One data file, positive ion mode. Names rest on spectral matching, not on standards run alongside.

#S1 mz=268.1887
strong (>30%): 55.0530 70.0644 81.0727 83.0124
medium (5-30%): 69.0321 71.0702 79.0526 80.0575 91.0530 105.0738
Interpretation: Likely formula C15H25NO3 ([M+H]+, ion C15H26NO3+). Retention time: 161 s.
Peak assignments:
m/z 55.0530 C4H7+
m/z 69.0321 C4H5O+
m/z 70.0644 C4H8N+
m/z 79.0526 C6H7+
m/z 83.0124 C4H3O2+
m/z 91.0530 C7H7+

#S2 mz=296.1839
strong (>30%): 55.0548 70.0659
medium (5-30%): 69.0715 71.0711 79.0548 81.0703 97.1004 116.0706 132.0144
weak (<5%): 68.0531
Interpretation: Likely formula C16H25NO4 ([M+H]+, ion C16H26NO4+). Retention time: 169 s.
Peak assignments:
m/z 55.0548 C4H7+
m/z 69.0715 C5H9+
m/z 70.0659 C4H8N+
m/z 79.0548 C6H7+
m/z 81.0703 C6H9+
m/z 97.1004 C7H13+
m/z 116.0706 C5H10NO2+

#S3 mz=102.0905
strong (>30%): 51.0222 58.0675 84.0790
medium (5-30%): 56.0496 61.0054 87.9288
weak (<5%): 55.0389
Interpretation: Ion formula C5H12NO+; adduct and structure open. Retention time: 173 s.
Peak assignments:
m/z 51.0222 C4H3+ loss of CH9NO
m/z 56.0496 C3H6N+ loss of C2H6O
m/z 84.0790 C5H10N+ loss of H2O

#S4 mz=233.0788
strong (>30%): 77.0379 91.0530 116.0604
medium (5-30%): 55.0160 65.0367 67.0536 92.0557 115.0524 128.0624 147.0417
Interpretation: Tentative composition C13H13O4+. Retention time: 180 s.
Peak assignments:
m/z 55.0160 C3H3O+
m/z 65.0367 C5H5+
m/z 67.0536 C5H7+
m/z 77.0379 C6H5+
m/z 91.0530 C7H7+
m/z 115.0524 C9H7+
m/z 147.0417 C9H7O2+ loss of C4H6O2

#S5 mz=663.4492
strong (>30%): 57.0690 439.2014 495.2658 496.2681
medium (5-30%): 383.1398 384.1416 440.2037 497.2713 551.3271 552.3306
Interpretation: Level 3: C42H63O4P | [M+H]+ | Tris(2,4-di-tert-butylphenyl)phosphate or isomer | CC(C)(C)c1ccc(OP(=O)(Oc2ccc(C(C)(C)C)cc2C(C)(C)C)Oc2ccc(C(C)(C)C)cc2C(C)(C)C)c(C(C)(C)C)c1. Retention time: 348 s.
Peak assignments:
m/z 383.1398 C22H24O4P+
m/z 439.2014 C26H32O4P+
m/z 495.2658 C30H40O4P+
m/z 551.3271 C34H48O4P+

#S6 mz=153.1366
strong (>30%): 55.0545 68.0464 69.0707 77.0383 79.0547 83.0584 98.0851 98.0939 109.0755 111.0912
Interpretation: Ion formula C9H17N2+; adduct and structure open. Retention time: 480 s.
Peak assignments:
m/z 55.0545 C4H7+ loss of C5H10N2
m/z 69.0707 C5H9+ loss of C4H8N2
m/z 77.0383 C6H5+ loss of C3H12N2
m/z 79.0547 C6H7+ loss of C3H10N2
m/z 83.0584 C4H7N2+ loss of C5H10
m/z 109.0755 C6H9N2+ loss of C3H8
m/z 111.0912 C6H11N2+ loss of C3H6

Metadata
Listed for the study as a whole: Scopulariopsis sp, Beauveria sp.
Instrument: 6545 Quadrupole Time-of-Flight
Preparation in this study: Fungal cultures on agar, extracted with ethyl acetate, analysed by LC-MS/MS on a 6545 Q-TOF (positive mode) for GNPS networking.
Study design: Extracts of many fungi co-isolated from a mullet fish gut were compared by GNPS molecular networking to find producers of scopularide lipodepsipeptides. The runs are extracts of different fungal isolates, with no replicated comparison groups.
Run details: material: fungal culture extract; extract: ethyl acetate; strain: CMB-F518
Project: FISH LIBRARY Lipodepsipeptides
